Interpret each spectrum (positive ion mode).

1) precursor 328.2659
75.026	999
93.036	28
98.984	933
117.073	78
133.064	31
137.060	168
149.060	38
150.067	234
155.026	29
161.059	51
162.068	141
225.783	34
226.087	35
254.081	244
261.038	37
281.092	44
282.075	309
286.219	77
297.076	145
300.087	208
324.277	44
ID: No confident match or formula. Eluted at 8.2 min.

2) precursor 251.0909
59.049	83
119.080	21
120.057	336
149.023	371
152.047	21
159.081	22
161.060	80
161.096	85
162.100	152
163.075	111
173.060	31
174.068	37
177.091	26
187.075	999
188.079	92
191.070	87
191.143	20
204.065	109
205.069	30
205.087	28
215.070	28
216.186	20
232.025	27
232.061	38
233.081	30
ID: Likely formula C13H14O5 ([M+H]+, ion C13H15O5+). Eluted at 8.3 min.
Assigned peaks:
- 191.070 C11H11O3+ (C2H4O2 lost)
- 187.075 C12H11O2+ (CH2O2 + H2O lost)
- 163.075 C10H11O2+ (C3H4O3 lost)
- 161.096 C11H13O+ (C2H2O4 lost)
- 161.060 C10H9O2+ (C3H6O3 lost)
- 149.023 C8H5O3+
- 120.057 C8H8O+•
- 59.049 C3H7O+

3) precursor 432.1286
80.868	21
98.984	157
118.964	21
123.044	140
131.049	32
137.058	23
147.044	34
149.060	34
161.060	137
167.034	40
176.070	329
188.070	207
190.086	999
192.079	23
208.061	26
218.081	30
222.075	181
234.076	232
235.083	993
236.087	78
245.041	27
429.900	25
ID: Unknown. Eluted at 8.0 min.

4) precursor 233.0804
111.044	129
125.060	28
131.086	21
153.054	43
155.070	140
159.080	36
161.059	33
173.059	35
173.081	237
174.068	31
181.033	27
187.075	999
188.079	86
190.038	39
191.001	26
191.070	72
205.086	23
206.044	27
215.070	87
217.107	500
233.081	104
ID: Likely formula C13H12O4 ([M+H]+, ion C13H13O4+). Eluted at 8.3 min.
Assigned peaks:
- 233.081 C13H13O4+ precursor
- 215.070 C13H11O3+ (H2O lost)
- 191.070 C11H11O3+ (C2H2O lost)
- 187.075 C12H11O2+ (CH2O2 lost)
- 153.054 C8H9O3+ (C5H4O lost)
- 111.044 C6H7O2+

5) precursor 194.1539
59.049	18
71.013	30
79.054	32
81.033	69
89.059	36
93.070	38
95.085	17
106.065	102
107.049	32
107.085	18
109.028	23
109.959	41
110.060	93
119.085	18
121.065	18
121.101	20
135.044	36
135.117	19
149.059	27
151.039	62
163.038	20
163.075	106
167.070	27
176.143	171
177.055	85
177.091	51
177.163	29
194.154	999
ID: Likely formula C12H19NO ([M+H]+, ion C12H20NO+). Eluted at 8.0 min.
Assigned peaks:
- 194.154 C12H20NO+ precursor
- 176.143 C12H18N+ (H2O lost)
- 135.117 C10H15+ (C2H5NO lost)
- 121.101 C9H13+ (C3H7NO lost)
- 121.065 C8H9O+ (C4H11N lost)
- 119.085 C9H11+ (C3H9NO lost)
- 110.060 C6H8NO+ (C6H12 lost)
- 107.085 C8H11+ (C4H9NO lost)
- 107.049 C7H7O+ (C5H13N lost)
- 106.065 C7H8N+ (C5H12O lost)
- 95.085 C7H11+ (C5H9NO lost)
- 93.070 C7H9+
- 81.033 C5H5O+
- 79.054 C6H7+
- 59.049 C3H7O+

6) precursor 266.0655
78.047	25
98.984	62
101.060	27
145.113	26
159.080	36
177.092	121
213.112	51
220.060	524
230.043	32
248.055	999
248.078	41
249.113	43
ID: Likely formula C12H11NO6 ([M+H]+, ion C12H12NO6+). Eluted at 8.0 min.
Assigned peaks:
- 248.055 C12H10NO5+ (H2O lost)
- 220.060 C11H10NO4+ (CH2O2 lost)

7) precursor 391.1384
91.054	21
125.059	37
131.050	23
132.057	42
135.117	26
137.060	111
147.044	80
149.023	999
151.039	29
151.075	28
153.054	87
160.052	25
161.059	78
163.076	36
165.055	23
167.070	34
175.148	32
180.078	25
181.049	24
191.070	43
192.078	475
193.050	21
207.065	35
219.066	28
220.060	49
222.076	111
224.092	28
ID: Likely formula C20H22O8 ([M+H]+, ion C20H23O8+). Eluted at 8.3 min.
Assigned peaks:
- 192.078 C11H12O3+•
- 191.070 C11H11O3+
- 161.059 C10H9O2+
- 153.054 C8H9O3+
- 149.023 C8H5O3+
- 147.044 C9H7O2+
- 137.060 C8H9O2+

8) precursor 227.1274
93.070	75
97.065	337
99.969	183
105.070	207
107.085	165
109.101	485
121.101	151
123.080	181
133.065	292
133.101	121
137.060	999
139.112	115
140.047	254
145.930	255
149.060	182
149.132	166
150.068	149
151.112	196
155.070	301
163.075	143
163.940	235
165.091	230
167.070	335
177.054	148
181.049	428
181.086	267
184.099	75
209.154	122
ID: Likely formula C12H18O4 ([M+H]+, ion C12H19O4+). Eluted at 8.3 min.
Assigned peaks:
- 181.086 C10H13O3+ (C2H6O lost)
- 167.070 C9H11O3+ (C3H8O lost)
- 165.091 C10H13O2+ (C2H6O2 lost)
- 163.075 C10H11O2+ (C2H8O2 lost)
- 155.070 C8H11O3+ (C4H8O lost)
- 151.112 C10H15O+ (C2H4O3 lost)
- 150.068 C9H10O2+•
- 149.132 C11H17+ (CH2O4 lost)
- 149.060 C9H9O2+ (C3H10O2 lost)
- 140.047 C7H8O3+•
- 139.112 C9H15O+ (C3H4O3 lost)
- 137.060 C8H9O2+ (C4H10O2 lost)
- 133.101 C10H13+ (C2H6O4 lost)
- 133.065 C9H9O+ (C3H10O3 lost)
- 123.080 C8H11O+
- 121.101 C9H13+
- 109.101 C8H13+
- 107.085 C8H11+
- 105.070 C8H9+
- 97.065 C6H9O+
- 93.070 C7H9+

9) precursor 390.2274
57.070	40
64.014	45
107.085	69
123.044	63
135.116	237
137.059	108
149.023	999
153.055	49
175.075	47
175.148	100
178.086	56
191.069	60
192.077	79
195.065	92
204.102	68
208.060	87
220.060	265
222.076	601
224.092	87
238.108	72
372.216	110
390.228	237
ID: Ion formula probably C22H32NO5+. Eluted at 8.2 min.
Assigned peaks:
- 390.228 C22H32NO5+ precursor
- 372.216 C22H30NO4+ (H2O lost)
- 238.108 C12H16NO4+
- 224.092 C11H14NO4+
- 222.076 C11H12NO4+
- 220.060 C11H10NO4+
- 208.060 C10H10NO4+
- 204.102 C12H14NO2+
- 195.065 C10H11O4+
- 178.086 C10H12NO2+
- 175.148 C13H19+
- 175.075 C11H11O2+
- 153.055 C8H9O3+
- 149.023 C8H5O3+
- 137.059 C8H9O2+
- 135.116 C10H15+
- 123.044 C7H7O2+
- 107.085 C8H11+
- 57.070 C4H9+

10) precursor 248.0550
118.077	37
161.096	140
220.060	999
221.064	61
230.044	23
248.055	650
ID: The ion is C12H10NO5+. Eluted at 8.4 min.
Assigned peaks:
- 248.055 C12H10NO5+ precursor
- 220.060 C11H10NO4+ (CO lost)

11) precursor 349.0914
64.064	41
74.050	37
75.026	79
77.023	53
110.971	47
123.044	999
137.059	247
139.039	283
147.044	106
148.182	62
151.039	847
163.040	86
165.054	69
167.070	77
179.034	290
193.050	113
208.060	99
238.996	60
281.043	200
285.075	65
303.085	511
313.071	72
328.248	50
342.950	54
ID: Likely formula C17H16O8 ([M+H]+, ion C17H17O8+). Likely class: Flavonoids. Eluted at 8.0 min.
Candidates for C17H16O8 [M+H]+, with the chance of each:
- O=C(O)Cc1c(O)cc(O)c2c1OC(c1ccc(O)c(O)c1)C(O)C2: 0.35
- O=C(O)Cc1c(O)cc2c(c1O)CC(O)C(c1ccc(O)c(O)c1)O2: 0.08
- something else: 0.57
Assigned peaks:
- 313.071 C17H13O6+ (2 H2O lost)
- 303.085 C16H15O6+ (CH2O2 lost)
- 285.075 C16H13O5+ (CH2O2 + H2O lost)
- 281.043 C16H9O5+ (CH8O3 lost)
- 193.050 C10H9O4+
- 179.034 C9H7O4+
- 167.070 C9H11O3+
- 165.054 C9H9O3+
- 163.040 C9H7O3+
- 151.039 C8H7O3+
- 147.044 C9H7O2+
- 139.039 C7H7O3+
- 137.059 C8H9O2+
- 123.044 C7H7O2+
- 77.023 C2H5O3+

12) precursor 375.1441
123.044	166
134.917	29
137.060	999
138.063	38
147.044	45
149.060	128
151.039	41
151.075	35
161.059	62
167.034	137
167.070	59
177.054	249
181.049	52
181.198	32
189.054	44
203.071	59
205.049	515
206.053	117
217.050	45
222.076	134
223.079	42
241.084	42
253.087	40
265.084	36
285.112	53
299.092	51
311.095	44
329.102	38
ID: Likely formula C20H22O7 ([M+H]+, ion C20H23O7+). Eluted at 8.0 min.
Assigned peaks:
- 299.092 C17H15O5+ (C3H8O2 lost)
- 285.112 C17H17O4+ (C3H6O3 lost)
- 253.087 C16H13O3+
- 217.050 C12H9O4+
- 205.049 C11H9O4+
- 203.071 C12H11O3+
- 189.054 C11H9O3+
- 181.049 C9H9O4+
- 177.054 C10H9O3+
- 167.070 C9H11O3+
- 167.034 C8H7O4+
- 161.059 C10H9O2+
- 151.039 C8H7O3+
- 149.060 C9H9O2+
- 147.044 C9H7O2+
- 137.060 C8H9O2+
- 123.044 C7H7O2+

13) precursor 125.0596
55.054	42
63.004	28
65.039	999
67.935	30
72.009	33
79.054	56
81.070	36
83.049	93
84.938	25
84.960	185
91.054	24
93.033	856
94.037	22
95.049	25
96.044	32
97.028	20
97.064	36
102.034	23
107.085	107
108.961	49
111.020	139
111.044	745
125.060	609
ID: The ion is C7H9O2+. May be an in-source fragment. Eluted at 8.2 min.
Assigned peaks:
- 125.060 C7H9O2+ precursor
- 111.044 C6H7O2+ (CH2 lost)
- 93.033 C6H5O+ (CH4O lost)
- 83.049 C5H7O+ (C2H2O lost)
- 79.054 C6H7+ (CH2O2 lost)
- 65.039 C5H5+ (C2H4O2 lost)
- 55.054 C4H7+ (C3H2O2 lost)

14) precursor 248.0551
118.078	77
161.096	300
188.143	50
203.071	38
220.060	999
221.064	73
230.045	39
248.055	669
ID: Likely formula C12H9NO5 ([M+H]+, ion C12H10NO5+). Eluted at 8.0 min.
Assigned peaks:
- 248.055 C12H10NO5+ precursor
- 220.060 C11H10NO4+ (CO lost)

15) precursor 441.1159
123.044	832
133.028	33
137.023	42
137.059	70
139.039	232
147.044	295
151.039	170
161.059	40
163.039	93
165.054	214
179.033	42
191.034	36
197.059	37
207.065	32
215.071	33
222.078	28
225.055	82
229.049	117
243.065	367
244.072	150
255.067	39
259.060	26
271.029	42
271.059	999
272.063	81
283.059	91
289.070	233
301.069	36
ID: Likely formula C23H20O9 ([M+H]+, ion C23H21O9+). Likely class: Flavonoids. Eluted at 8.2 min.
Assigned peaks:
- 289.070 C15H13O6+
- 283.059 C16H11O5+
- 271.059 C15H11O5+
- 244.072 C14H12O4+•
- 243.065 C14H11O4+
- 229.049 C13H9O4+
- 225.055 C14H9O3+
- 179.033 C9H7O4+
- 165.054 C9H9O3+
- 163.039 C9H7O3+
- 151.039 C8H7O3+
- 147.044 C9H7O2+
- 139.039 C7H7O3+
- 137.059 C8H9O2+
- 137.023 C7H5O3+
- 123.044 C7H7O2+

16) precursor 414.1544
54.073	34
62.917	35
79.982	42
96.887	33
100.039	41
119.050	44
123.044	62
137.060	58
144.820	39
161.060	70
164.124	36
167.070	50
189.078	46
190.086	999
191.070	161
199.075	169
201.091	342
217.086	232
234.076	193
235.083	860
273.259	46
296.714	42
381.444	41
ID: The ion is C22H24NO7+. Eluted at 8.3 min.
Assigned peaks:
- 235.083 C12H13NO4+•
- 234.076 C12H12NO4+
- 217.086 C13H13O3+
- 201.091 C13H13O2+
- 199.075 C13H11O2+
- 191.070 C11H11O3+
- 190.086 C11H12NO2+
- 167.070 C9H11O3+
- 161.060 C10H9O2+
- 137.060 C8H9O2+
- 123.044 C7H7O2+
- 119.050 C8H7O+
- 100.039 C4H6NO2+

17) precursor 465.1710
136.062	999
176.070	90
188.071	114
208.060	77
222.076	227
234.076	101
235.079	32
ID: Unknown. Eluted at 8.0 min.

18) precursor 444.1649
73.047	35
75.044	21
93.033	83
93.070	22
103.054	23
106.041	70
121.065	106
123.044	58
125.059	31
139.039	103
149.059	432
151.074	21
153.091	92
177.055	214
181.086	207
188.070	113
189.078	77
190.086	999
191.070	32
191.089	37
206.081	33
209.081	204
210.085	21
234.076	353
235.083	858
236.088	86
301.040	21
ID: The ion is C23H26NO8+. Eluted at 8.1 min.
Assigned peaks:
- 235.083 C12H13NO4+•
- 234.076 C12H12NO4+
- 209.081 C11H13O4+
- 190.086 C11H12NO2+
- 188.070 C11H10NO2+
- 181.086 C10H13O3+
- 177.055 C10H9O3+
- 153.091 C9H13O2+
- 149.059 C9H9O2+
- 139.039 C7H7O3+
- 123.044 C7H7O2+
- 121.065 C8H9O+
- 93.033 C6H5O+

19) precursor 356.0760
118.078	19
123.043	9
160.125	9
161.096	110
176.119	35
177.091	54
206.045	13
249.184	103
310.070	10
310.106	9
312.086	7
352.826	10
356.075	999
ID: No annotation. Eluted at 8.0 min.

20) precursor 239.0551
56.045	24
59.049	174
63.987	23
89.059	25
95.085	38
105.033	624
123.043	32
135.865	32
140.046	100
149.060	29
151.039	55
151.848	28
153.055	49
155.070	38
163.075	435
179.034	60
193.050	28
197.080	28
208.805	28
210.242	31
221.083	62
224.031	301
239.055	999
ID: Ion formula probably C11H11O6+. Eluted at 8.1 min.
Candidates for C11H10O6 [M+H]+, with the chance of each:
- 2-(benzoyloxy)butanedioic acid, O=C(O)CC(OC(=O)c1ccccc1)C(=O)O: 0.19
- something else: 0.81
Assigned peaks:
- 239.055 C11H11O6+ precursor
- 224.031 C10H8O6+•
- 193.050 C10H9O4+ (CH2O2 lost)
- 179.034 C9H7O4+ (C2H4O2 lost)
- 155.070 C8H11O3+ (C3O3 lost)
- 153.055 C8H9O3+ (C3H2O3 lost)
- 151.039 C8H7O3+ (C3H4O3 lost)
- 149.060 C9H9O2+ (C2H2O4 lost)
- 140.046 C7H8O3+•
- 123.043 C7H7O2+
- 105.033 C7H5O+
- 59.049 C3H7O+

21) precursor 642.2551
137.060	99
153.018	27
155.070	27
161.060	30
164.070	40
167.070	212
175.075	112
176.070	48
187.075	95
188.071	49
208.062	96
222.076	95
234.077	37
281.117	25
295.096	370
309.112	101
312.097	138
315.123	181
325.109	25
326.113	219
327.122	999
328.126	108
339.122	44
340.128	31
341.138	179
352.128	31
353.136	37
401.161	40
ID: Unassigned. Eluted at 8.4 min.

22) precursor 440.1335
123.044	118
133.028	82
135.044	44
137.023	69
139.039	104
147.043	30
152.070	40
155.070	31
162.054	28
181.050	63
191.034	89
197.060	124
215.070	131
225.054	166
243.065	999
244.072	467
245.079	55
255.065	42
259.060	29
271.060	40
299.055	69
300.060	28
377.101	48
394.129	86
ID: The ion is C23H22NO8+. Eluted at 8.0 min.
Assigned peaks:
- 394.129 C22H20NO6+ (CH2O2 lost)
- 377.101 C22H17O6+ (CH5NO2 lost)
- 299.055 C16H11O6+
- 255.065 C15H11O4+
- 244.072 C14H12O4+•
- 243.065 C14H11O4+
- 225.054 C14H9O3+
- 215.070 C13H11O3+
- 197.060 C13H9O2+
- 191.034 C10H7O4+
- 181.050 C9H9O4+
- 152.070 C8H10NO2+
- 139.039 C7H7O3+
- 137.023 C7H5O3+
- 135.044 C8H7O2+
- 133.028 C8H5O2+
- 123.044 C7H7O2+

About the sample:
The study covers: Bacteria, Fungi
Instrument: Q Exactive Plus
Method: reverse phase LC-MS/MS, Q Exactive Plus
Extract: 50% methanol soak
Material: wood shavings extract
Study: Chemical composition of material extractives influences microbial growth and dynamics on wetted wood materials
Tags: metabolomics, built environment, wood
Accession: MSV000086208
